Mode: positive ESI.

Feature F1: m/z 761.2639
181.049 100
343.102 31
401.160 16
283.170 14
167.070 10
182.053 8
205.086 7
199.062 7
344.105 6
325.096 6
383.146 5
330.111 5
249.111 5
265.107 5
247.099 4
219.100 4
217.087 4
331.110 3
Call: Composition C37H45O17+; not identified further. tR 3.7 min.
Peak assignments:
m/z 167.070 C9H11O3+
m/z 181.049 C9H9O4+
m/z 205.086 C12H13O3+
m/z 249.111 C14H17O4+
m/z 265.107 C14H17O5+
m/z 283.170 C19H23O2+
m/z 343.102 C15H19O9+
m/z 383.146 C22H23O6+
m/z 401.160 C22H25O7+

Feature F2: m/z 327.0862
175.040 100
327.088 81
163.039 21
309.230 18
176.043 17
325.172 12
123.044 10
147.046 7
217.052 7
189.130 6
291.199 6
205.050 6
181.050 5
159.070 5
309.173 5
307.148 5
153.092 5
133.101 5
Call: Composition C18H15O6+; not identified further. tR 2.8 min.
Peak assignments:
m/z 123.044 C7H7O2+
m/z 163.039 C9H7O3+ loss of C9H8O3
m/z 175.040 C10H7O3+ loss of C8H8O3
m/z 181.050 C9H9O4+ loss of C9H6O2
m/z 205.050 C11H9O4+ loss of C7H6O2
m/z 327.088 C18H15O6+ precursor

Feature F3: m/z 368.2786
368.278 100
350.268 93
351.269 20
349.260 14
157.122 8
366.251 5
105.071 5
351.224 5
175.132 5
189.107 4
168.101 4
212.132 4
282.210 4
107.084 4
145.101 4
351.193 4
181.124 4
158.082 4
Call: Composition C21H38NO4+; not identified further. tR 4.9 min.
Peak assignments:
m/z 105.071 C8H9+
m/z 107.084 C8H11+
m/z 145.101 C11H13+
m/z 157.122 C9H17O2+
m/z 168.101 C9H14NO2+
m/z 175.132 C9H19O3+ loss of C12H19NO
m/z 349.260 C21H35NO3+•
m/z 350.268 C21H36NO3+ loss of H2O
m/z 368.278 C21H38NO4+ precursor

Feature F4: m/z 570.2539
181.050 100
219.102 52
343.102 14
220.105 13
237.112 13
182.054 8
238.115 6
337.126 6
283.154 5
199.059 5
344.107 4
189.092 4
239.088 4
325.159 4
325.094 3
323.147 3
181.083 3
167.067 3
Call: Ion C27H40NO12+, likely [M+NH4]+ of C27H36O12; structure open. tR 2.8 min.
Peak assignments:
m/z 181.050 C9H9O4+
m/z 189.092 C12H13O2+
m/z 199.059 C9H11O5+
m/z 219.102 C13H15O3+
m/z 237.112 C13H17O4+
m/z 283.154 C15H23O5+
m/z 337.126 C17H21O7+
m/z 343.102 C15H19O9+

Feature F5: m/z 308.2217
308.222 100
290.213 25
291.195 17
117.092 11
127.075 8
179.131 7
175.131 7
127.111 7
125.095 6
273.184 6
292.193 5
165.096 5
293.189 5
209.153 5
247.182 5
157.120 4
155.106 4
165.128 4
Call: Ion formula probably C18H30NO3+. tR 3.9 min.
Peak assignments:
m/z 117.092 C6H13O2+ loss of C12H17NO
m/z 125.095 C8H13O+ loss of C10H17NO2
m/z 127.075 C7H11O2+ loss of C11H19NO
m/z 127.111 C8H15O+ loss of C10H15NO2
m/z 155.106 C9H15O2+ loss of C9H15NO
m/z 165.128 C11H17O+ loss of C7H13NO2
m/z 175.131 C9H19O3+ loss of C9H11N
m/z 179.131 C11H17NO+•
m/z 209.153 C13H21O2+ loss of C5H9NO
m/z 273.184 C18H25O2+ loss of H2O + NH3
m/z 290.213 C18H28NO2+ loss of H2O
m/z 291.195 C18H27O3+ loss of NH3
m/z 308.222 C18H30NO3+ precursor

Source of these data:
Study organism: Homo sapiens
Instrument: maXis
Preparation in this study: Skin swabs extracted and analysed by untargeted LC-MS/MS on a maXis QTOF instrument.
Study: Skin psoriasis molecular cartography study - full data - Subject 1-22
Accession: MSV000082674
